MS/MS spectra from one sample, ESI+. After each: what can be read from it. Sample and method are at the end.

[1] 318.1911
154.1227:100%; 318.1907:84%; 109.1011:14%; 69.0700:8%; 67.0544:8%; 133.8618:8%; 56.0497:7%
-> Ion C15H28NO6+; neutral C15H27NO6, RDBE 3; structure open. Elutes at 153 s.

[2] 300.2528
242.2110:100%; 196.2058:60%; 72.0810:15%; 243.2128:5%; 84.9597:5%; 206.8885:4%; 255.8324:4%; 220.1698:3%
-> Ion C17H34NO3+, likely [M+H]+ of C17H33NO3; structure open. Likely class: Carboxylic acids and derivatives. Estimated probability 0.97. Elutes at 263 s.

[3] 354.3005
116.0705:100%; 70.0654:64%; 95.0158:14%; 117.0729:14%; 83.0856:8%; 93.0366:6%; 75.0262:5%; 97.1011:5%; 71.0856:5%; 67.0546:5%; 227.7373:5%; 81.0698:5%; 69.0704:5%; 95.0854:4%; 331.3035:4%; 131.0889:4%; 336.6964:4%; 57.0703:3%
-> Composition C21H40NO3+; not identified further. Likely class: Carboxylic acids and derivatives. Estimated probability 1.00. Elutes at 472 s.

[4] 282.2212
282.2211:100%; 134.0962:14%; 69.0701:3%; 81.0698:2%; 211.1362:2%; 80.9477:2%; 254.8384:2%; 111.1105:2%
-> Composition C20H28N+; not identified further. Estimated probability 1.00. Elutes at 489 s.
Candidates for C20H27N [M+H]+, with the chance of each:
0.09 DBDPA, CC(C)(C)c1ccc(Nc2ccc(C(C)(C)C)cc2)cc1
0.05 N-phenyl-4-(2,4,4-trimethylpentan-2-yl)aniline, CC(C)(C)CC(C)(C)c1ccc(Nc2ccccc2)cc1
0.86 other

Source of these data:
Species: Homo sapiens
Acquired on: Q Exactive
Material: blood plasma
Method: C18 positive mode Q Exactive
Clinical group: sleep deprivation
Extract: methanol-water (4:1)
Sampling clock time: 5:20
Time: Visit2
Dataset: ONR Primary - Human-Plasma
MassIVE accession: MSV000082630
